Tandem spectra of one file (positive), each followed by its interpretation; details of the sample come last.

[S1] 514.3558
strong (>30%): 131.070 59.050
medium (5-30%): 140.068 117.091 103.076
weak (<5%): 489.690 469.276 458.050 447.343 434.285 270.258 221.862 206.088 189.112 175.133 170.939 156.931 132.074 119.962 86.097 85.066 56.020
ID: Ion C24H52NO10+, likely [M+NH4]+ of C24H48O10; structure open. RT = 4.6 min.
Candidates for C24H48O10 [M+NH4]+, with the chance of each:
0.16 CC(O)COC(C)COC(C)COC(C)COC(C)COC(C)COC(C)COC(C)C(=O)O (in silico)
0.08 CC(O)COC(C)COC(C)COC(C)C(=O)OC(C)COC(C)COC(C)COC(C)CO
0.04 CC(O)COC(C)COC(C)COC(C)COC(C)COC(C)COC(C)COCCC(=O)O
0.72 none of these
Fragment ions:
59.050 C3H7O+
103.076 C5H11O2+
117.091 C6H13O2+
131.070 C6H11O3+

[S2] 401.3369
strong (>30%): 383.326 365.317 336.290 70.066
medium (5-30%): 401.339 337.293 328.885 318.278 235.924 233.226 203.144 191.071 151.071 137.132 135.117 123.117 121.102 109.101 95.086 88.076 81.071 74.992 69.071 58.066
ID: Ion C22H45N2O4+, likely [M+H]+ of C22H44N2O4; structure open. RT = 4.8 min.
Fragment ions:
58.066 C3H8N+
69.071 C5H9+
70.066 C4H8N+
81.071 C6H9+
88.076 C4H10NO+
95.086 C7H11+
109.101 C8H13+
121.102 C9H13+
123.117 C9H15+
135.117 C10H15+
137.132 C10H17+
151.071 C4H11N2O4+
203.144 C14H19O+
336.290 C21H38NO2+
365.317 C22H41N2O2+
401.339 C22H45N2O4+ (precursor)

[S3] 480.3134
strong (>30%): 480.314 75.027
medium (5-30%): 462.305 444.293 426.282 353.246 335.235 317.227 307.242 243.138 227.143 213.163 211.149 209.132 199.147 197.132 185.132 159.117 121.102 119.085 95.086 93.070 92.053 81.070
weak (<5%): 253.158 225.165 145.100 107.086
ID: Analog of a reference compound (CSCCNC1CCC2(C)C(C1)CC(O)C1C2CC(O)C2(C)C(C(C)CCC(=O)O)CCC12); mass difference -2.0157, -H2. So [M+H]+ of C27H45NO4S. The link is tentative. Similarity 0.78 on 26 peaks. RT = 4.8 min.
Fragment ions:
75.027 C3H7S+
81.070 C6H9+
92.053 C3H10NS+
93.070 C7H9+
95.086 C7H11+
107.086 C8H11+
119.085 C9H11+
121.102 C9H13+
159.117 C12H15+
197.132 C15H17+
209.132 C16H17+
211.149 C16H19+
225.165 C17H21+
227.143 C16H19O+
243.138 C16H19O2+
317.227 C24H29+
444.293 C27H42NO2S+
462.305 C27H44NO3S+
480.314 C27H46NO4S+ (precursor)

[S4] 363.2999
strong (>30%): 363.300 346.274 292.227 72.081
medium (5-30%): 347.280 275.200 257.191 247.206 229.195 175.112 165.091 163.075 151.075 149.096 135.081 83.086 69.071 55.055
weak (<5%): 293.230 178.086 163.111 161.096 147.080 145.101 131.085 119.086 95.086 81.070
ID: Ion C22H39N2O2+, likely [M+H]+ of C22H38N2O2; structure open. RT = 4.9 min.
Fragment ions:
55.055 C4H7+
69.071 C5H9+
72.081 C4H10N+
81.070 C6H9+
83.086 C6H11+
95.086 C7H11+
119.086 C9H11+
131.085 C10H11+
135.081 C9H11O+
145.101 C11H13+
147.080 C10H11O+
149.096 C10H13O+
151.075 C9H11O2+
161.096 C11H13O+
163.075 C10H11O2+
163.111 C11H15O+
165.091 C10H13O2+
175.112 C12H15O+
178.086 C10H12NO2+
229.195 C17H25+
247.206 C17H27O+
275.200 C18H27O2+
292.227 C18H30NO2+
346.274 C22H36NO2+
363.300 C22H39N2O2+ (precursor)

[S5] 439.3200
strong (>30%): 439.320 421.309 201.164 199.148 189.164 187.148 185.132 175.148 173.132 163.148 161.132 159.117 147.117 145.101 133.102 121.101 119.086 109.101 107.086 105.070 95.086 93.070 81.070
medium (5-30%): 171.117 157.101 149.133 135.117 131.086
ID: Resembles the [M+H-H2O]+ spectrum of 9-acetyl-17-hydroxy-10,14-dimethyl-20-oxahexacyclo[11.9.0.0<2,10>.0<4,9>.0<14, 19>.0<19,21>]docosane (CC(=O)C12CCCCC1CC1C3CC4OC45CC(O)CCC5(C)C3CCC12C, m/z 369.2788); the precursor differs by +C4H6O. That gives C29H43O3+. The formula is firmer than the structure. RT = 4.9 min.
Fragment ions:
81.070 C6H9+
93.070 C7H9+
95.086 C7H11+
105.070 C8H9+
107.086 C8H11+
109.101 C8H13+
119.086 C9H11+
121.101 C9H13+
131.086 C10H11+
133.102 C10H13+
135.117 C10H15+
145.101 C11H13+
147.117 C11H15+
149.133 C11H17+
157.101 C12H13+
159.117 C12H15+
161.132 C12H17+
171.117 C13H15+
173.132 C13H17+
175.148 C13H19+
185.132 C14H17+
187.148 C14H19+
199.148 C15H19+
201.164 C15H21+
439.320 C29H43O3+ (precursor)

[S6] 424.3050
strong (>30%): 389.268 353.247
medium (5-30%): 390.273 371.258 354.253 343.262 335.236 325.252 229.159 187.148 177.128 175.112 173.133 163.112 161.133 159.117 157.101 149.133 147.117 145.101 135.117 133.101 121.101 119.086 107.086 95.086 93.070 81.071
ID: Composition C24H42NO5+; not identified further. RT = 4.9 min.
Fragment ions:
81.071 C6H9+
93.070 C7H9+
95.086 C7H11+
107.086 C8H11+
119.086 C9H11+
121.101 C9H13+
133.101 C10H13+
135.117 C10H15+
145.101 C11H13+
147.117 C11H15+
149.133 C11H17+
157.101 C12H13+
159.117 C12H15+
161.133 C12H17+
163.112 C11H15O+
173.133 C13H17+
175.112 C12H15O+
177.128 C12H17O+
187.148 C14H19+
229.159 C16H21O+
325.252 C23H33O+
335.236 C24H31O+
353.247 C24H33O2+
371.258 C24H35O3+
389.268 C24H37O4+

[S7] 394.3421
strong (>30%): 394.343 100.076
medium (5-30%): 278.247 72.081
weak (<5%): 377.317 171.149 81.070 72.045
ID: Ion C23H44N3O2+, likely [M+H]+ of C23H43N3O2; structure open. RT = 4.9 min.
Candidates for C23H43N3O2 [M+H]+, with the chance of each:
0.15 CCCCCC=CCC=CCCCC(=O)NCCCCNCCCNC(C)=O (in silico)
0.85 none of these
Fragment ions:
72.081 C4H10N+
100.076 C5H10NO+
171.149 C9H19N2O+
394.343 C23H44N3O2+ (precursor)

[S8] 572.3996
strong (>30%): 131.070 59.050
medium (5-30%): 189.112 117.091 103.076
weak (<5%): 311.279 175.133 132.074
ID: Ion C27H58NO11+, likely [M+NH4]+ of C27H54O11; structure open. RT = 5.0 min.
Candidates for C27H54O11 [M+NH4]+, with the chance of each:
0.10 CC(O)COC(C)COC(C)COC(C)COC(C)COC(C)COC(C)COC(C)COC(C)C(=O)O (in silico)
0.08 CC(O)COC(C)COC(C)COC(C)C(=O)OC(C)COC(C)COC(C)COC(C)COC(C)CO
0.07 CC(O)COC(C)COC(C)COC(C)COC(C)COC(C)COC(C)COC(C)COCCC(=O)O
0.75 none of these
Fragment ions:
59.050 C3H7O+
103.076 C5H11O2+
117.091 C6H13O2+
131.070 C6H11O3+
189.112 C9H17O4+

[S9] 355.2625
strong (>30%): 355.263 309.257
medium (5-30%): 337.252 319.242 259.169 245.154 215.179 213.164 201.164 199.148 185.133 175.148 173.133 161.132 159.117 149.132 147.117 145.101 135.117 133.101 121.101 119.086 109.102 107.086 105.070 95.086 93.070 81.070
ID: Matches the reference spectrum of 12-Ketolithocholic acid. Formula C24H38O4, ion [M+H-2H2O]+, structure C1CC2CC(O)CCC2(C)C2CC(=O)C3(C)C(C(C)CCC(=O)O)CCC3C12. No standard was run, so an isomer is possible. RT = 5.2 min.
Fragment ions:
95.086 C7H11+
105.070 C8H9+
107.086 C8H11+
109.102 C8H13+
119.086 C9H11+
121.101 C9H13+
133.101 C10H13+
135.117 C10H15+
145.101 C11H13+
147.117 C11H15+
149.132 C11H17+
159.117 C12H15+
161.132 C12H17+
173.133 C13H17+
175.148 C13H19+
185.133 C14H17+
199.148 C15H19+
201.164 C15H21+
213.164 C16H21+
215.179 C16H23+
245.154 C16H21O2+
259.169 C17H23O2+
309.257 C23H33+
319.242 C24H31+
337.252 C24H33O+
355.263 C24H35O2+ (precursor)

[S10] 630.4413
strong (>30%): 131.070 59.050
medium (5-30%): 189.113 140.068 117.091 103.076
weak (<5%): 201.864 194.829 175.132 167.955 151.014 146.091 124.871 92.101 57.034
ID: Ion C30H64NO12+, likely [M+NH4]+ of C30H60O12; structure open. RT = 5.3 min.
Candidates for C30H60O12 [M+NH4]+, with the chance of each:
0.11 CC(O)COC(C)COC(C)COC(C)COC(C)COC(C)COC(C)COC(C)COC(C)COC(C)C(=O)O (in silico)
0.04 CC(O)COC(C)COC(C)COC(C)COC(C)COC(C)COC(C)COC(C)COC(C)COCCC(=O)O
0.85 none of these
Fragment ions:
59.050 C3H7O+
103.076 C5H11O2+
117.091 C6H13O2+
131.070 C6H11O3+
189.113 C9H17O4+

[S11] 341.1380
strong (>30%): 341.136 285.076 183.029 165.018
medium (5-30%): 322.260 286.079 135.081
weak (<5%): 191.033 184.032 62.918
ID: Composition C20H21O5+; not identified further. Class: Flavonoids. RT = 5.3 min.
Fragment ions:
135.081 C9H11O+
165.018 C8H5O4+
183.029 C8H7O5+
285.076 C16H13O5+
341.136 C20H21O5+ (precursor)

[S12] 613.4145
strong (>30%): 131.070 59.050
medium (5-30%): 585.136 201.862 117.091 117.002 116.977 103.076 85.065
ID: Composition C30H61O12+; not identified further. Another ion of the same compound would help confirm this. RT = 5.3 min.
Fragment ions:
59.050 C3H7O+
85.065 C5H9O+
103.076 C5H11O2+
117.091 C6H13O2+
131.070 C6H11O3+

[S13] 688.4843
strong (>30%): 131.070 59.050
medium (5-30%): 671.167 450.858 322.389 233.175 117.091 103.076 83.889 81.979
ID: Ion C33H70NO13+, likely [M+NH4]+ of C33H66O13; structure open. RT = 5.6 min.
Candidates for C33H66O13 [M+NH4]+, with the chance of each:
0.10 CC(O)COC(C)COC(C)COC(C)COC(C)COC(C)COC(C)COC(C)COC(C)COC(C)COC(C)C(=O)O (in silico)
0.08 CC(O)COC(C)COC(C)COC(C)COC(C)COC(C)COC(C)COC(C)COC(C)COC(C)COCCC(=O)O
0.82 none of these
Fragment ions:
59.050 C3H7O+
103.076 C5H11O2+
117.091 C6H13O2+
131.070 C6H11O3+
233.175 C12H25O4+

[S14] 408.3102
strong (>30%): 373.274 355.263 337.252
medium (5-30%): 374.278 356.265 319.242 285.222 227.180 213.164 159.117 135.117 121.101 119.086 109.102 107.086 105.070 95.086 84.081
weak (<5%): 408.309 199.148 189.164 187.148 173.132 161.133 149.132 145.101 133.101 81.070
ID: Composition C24H42NO4+; not identified further. RT = 5.8 min.
Fragment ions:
81.070 C6H9+
95.086 C7H11+
105.070 C8H9+
107.086 C8H11+
109.102 C8H13+
119.086 C9H11+
121.101 C9H13+
133.101 C10H13+
135.117 C10H15+
145.101 C11H13+
149.132 C11H17+
159.117 C12H15+
161.133 C12H17+
173.132 C13H17+
187.148 C14H19+
189.164 C14H21+
213.164 C16H21+
319.242 C24H31+
337.252 C24H33O+
355.263 C24H35O2+
373.274 C24H37O3+
408.309 C24H42NO4+ (precursor)

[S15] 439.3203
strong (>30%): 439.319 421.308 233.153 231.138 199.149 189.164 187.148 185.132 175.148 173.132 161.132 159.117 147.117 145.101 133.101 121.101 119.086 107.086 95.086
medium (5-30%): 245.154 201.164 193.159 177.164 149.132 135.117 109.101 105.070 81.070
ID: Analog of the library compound (CC(=CCCC(C)C1CCC2(C)C3=CCC4C(C)(C)C(=O)CCC4(C)C3CCC12C)C(=O)O); mass difference -16.0313, -CH4. So [M+H]+ of C29H42O3. The formula is firmer than the structure. RT = 6.1 min.
Fragment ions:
81.070 C6H9+
95.086 C7H11+
105.070 C8H9+
107.086 C8H11+
109.101 C8H13+
119.086 C9H11+
121.101 C9H13+
133.101 C10H13+
135.117 C10H15+
145.101 C11H13+
147.117 C11H15+
149.132 C11H17+
159.117 C12H15+
161.132 C12H17+
173.132 C13H17+
175.148 C13H19+
185.132 C14H17+
187.148 C14H19+
189.164 C14H21+
199.149 C15H19+
201.164 C15H21+
231.138 C15H19O2+
439.319 C29H43O3+ (precursor)

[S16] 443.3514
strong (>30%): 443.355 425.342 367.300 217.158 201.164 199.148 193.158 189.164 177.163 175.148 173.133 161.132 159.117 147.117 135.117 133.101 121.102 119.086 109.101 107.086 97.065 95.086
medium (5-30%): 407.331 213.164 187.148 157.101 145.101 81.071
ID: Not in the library, but it fragments like a known compound (C=C(C)C1CCC2(C(=O)O)CCC3(C)C(CCC4C5(C)CCC(=O)C(C)(C)C5C(O)CC43C)C12) offset by -27.9949 = -CO. Ion C29H47O3+, neutral C29H46O3. The link is tentative. RT = 6.5 min.
Fragment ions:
81.071 C6H9+
95.086 C7H11+
107.086 C8H11+
109.101 C8H13+
119.086 C9H11+
121.102 C9H13+
133.101 C10H13+
135.117 C10H15+
145.101 C11H13+
147.117 C11H15+
157.101 C12H13+
159.117 C12H15+
161.132 C12H17+
173.133 C13H17+
175.148 C13H19+
177.163 C13H21+
187.148 C14H19+
189.164 C14H21+
193.158 C13H21O+
199.148 C15H19+
201.164 C15H21+
213.164 C16H21+
217.158 C15H21O+
407.331 C29H43O+
425.342 C29H45O2+
443.355 C29H47O3+ (precursor)

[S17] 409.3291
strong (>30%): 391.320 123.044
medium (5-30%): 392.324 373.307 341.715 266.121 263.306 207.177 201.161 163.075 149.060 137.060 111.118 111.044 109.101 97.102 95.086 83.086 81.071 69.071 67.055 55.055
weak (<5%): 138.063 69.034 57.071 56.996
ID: Ion C25H45O4+, likely [M+H]+ of C25H44O4; structure open. RT = 6.7 min.
Fragment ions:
55.055 C4H7+
57.071 C4H9+
67.055 C5H7+
69.034 C4H5O+
69.071 C5H9+
81.071 C6H9+
83.086 C6H11+
95.086 C7H11+
97.102 C7H13+
109.101 C8H13+
111.044 C6H7O2+
111.118 C8H15+
123.044 C7H7O2+
137.060 C8H9O2+
149.060 C9H9O2+
163.075 C10H11O2+
391.320 C25H43O3+

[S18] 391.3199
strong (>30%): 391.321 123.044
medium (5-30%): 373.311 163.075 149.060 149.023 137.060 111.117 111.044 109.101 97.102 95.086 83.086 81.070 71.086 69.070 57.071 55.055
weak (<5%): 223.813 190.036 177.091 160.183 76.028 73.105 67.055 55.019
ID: Composition C25H43O3+; not identified further. May be an in-source fragment of S17. RT = 6.7 min.
Fragment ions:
55.055 C4H7+
57.071 C4H9+
67.055 C5H7+
69.070 C5H9+
71.086 C5H11+
81.070 C6H9+
83.086 C6H11+
95.086 C7H11+
97.102 C7H13+
109.101 C8H13+
111.044 C6H7O2+
111.117 C8H15+
123.044 C7H7O2+
137.060 C8H9O2+
149.060 C9H9O2+
163.075 C10H11O2+
177.091 C11H13O2+
373.311 C25H41O2+
391.321 C25H43O3+ (precursor)

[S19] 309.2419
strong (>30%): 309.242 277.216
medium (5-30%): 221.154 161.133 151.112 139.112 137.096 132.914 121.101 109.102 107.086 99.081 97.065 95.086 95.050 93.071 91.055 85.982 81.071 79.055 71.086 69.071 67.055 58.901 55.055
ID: Composition C19H33O3+; not identified further. RT = 6.9 min.
Fragment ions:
55.055 C4H7+
67.055 C5H7+
69.071 C5H9+
71.086 C5H11+
79.055 C6H7+
81.071 C6H9+
91.055 C7H7+
93.071 C7H9+
95.050 C6H7O+
95.086 C7H11+
97.065 C6H9O+
99.081 C6H11O+
107.086 C8H11+
109.102 C8H13+
121.101 C9H13+
137.096 C9H13O+
139.112 C9H15O+
151.112 C10H15O+
161.133 C12H17+
221.154 C14H21O2+
277.216 C18H29O2+
309.242 C19H33O3+ (precursor)

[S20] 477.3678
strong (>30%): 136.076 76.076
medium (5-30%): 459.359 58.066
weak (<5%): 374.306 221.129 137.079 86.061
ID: Ion C28H49N2O4+, likely [M+H]+ of C28H48N2O4; structure open. RT = 7.1 min.
Fragment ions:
58.066 C3H8N+
76.076 C3H10NO+
136.076 C8H10NO+
459.359 C28H47N2O3+

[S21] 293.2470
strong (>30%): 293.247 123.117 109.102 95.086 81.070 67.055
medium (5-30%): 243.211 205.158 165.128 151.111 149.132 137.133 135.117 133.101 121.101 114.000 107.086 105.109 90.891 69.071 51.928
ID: Composition C19H33O2+; not identified further. RT = 7.2 min.
Fragment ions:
67.055 C5H7+
69.071 C5H9+
81.070 C6H9+
95.086 C7H11+
107.086 C8H11+
109.102 C8H13+
121.101 C9H13+
123.117 C9H15+
133.101 C10H13+
135.117 C10H15+
137.133 C10H17+
149.132 C11H17+
151.111 C10H15O+
165.128 C11H17O+
205.158 C14H21O+
243.211 C18H27+
293.247 C19H33O2+ (precursor)

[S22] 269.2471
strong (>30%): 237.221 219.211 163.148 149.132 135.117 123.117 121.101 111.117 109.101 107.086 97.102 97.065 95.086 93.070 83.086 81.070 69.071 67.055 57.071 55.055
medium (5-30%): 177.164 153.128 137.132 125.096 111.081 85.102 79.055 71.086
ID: Composition C17H33O2+; not identified further. Class: Fatty Acyls. RT = 7.2 min.
Candidates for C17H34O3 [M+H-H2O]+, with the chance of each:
0.07 methyl 7-hydroxyhexadecanoate, CCCCCCCCCC(O)CCCCCC(=O)OC
0.07 methyl 10-hydroxyhexadecanoate, CCCCCCC(O)CCCCCCCCC(=O)OC
0.06 methyl 8-hydroxyhexadecanoate, CCCCCCCCC(O)CCCCCCC(=O)OC
0.05 methyl 6-hydroxyhexadecanoate, CCCCCCCCCCC(O)CCCCC(=O)OC
0.03 methyl 9-hydroxyhexadecanoate, CCCCCCCC(O)CCCCCCCC(=O)OC
0.72 none of these
Fragment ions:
55.055 C4H7+
57.071 C4H9+
67.055 C5H7+
69.071 C5H9+
71.086 C5H11+
79.055 C6H7+
81.070 C6H9+
83.086 C6H11+
85.102 C6H13+
93.070 C7H9+
95.086 C7H11+
97.065 C6H9O+
97.102 C7H13+
107.086 C8H11+
109.101 C8H13+
111.081 C7H11O+
111.117 C8H15+
121.101 C9H13+
123.117 C9H15+
125.096 C8H13O+
135.117 C10H15+
137.132 C10H17+
153.128 C10H17O+
219.211 C16H27+
237.221 C16H29O+

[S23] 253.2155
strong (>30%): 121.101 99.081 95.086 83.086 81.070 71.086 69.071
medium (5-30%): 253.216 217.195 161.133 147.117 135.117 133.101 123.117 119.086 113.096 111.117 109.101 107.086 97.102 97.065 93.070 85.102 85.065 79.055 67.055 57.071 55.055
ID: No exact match. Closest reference: FA 18:2;O ([M+H-H2O]+ 279.2319), shifted by -26.0157 (-C2H2). Ion formula C16H29O2+. The link is tentative. RT = 7.4 min.
Fragment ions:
55.055 C4H7+
57.071 C4H9+
67.055 C5H7+
69.071 C5H9+
71.086 C5H11+
79.055 C6H7+
81.070 C6H9+
83.086 C6H11+
85.065 C5H9O+
85.102 C6H13+
93.070 C7H9+
95.086 C7H11+
97.065 C6H9O+
97.102 C7H13+
99.081 C6H11O+
107.086 C8H11+
109.101 C8H13+
111.117 C8H15+
113.096 C7H13O+
119.086 C9H11+
121.101 C9H13+
123.117 C9H15+
133.101 C10H13+
135.117 C10H15+
217.195 C16H25+
253.216 C16H29O2+ (precursor)

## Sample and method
Organism: Rattus norvegicus
Instrument: Q Exactive
Preparation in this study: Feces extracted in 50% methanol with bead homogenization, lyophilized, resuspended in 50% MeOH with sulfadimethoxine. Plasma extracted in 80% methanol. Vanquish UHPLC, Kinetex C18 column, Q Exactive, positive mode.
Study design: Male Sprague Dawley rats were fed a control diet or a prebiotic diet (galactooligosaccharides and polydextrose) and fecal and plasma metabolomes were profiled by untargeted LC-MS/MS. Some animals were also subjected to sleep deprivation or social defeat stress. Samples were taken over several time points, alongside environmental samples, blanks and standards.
Extract: methanol-water methanol-water (1:1)
Material: feces
Method: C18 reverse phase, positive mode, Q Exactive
Time: time point 1
Strain: Sprague Dawley
Treatment: prebiotic diet (GOS and polydextrose)
Latitude and longitude as deposited: 42.06 N, 87.67 W
Data set: ONR Primary - Stool and Plasma
MassIVE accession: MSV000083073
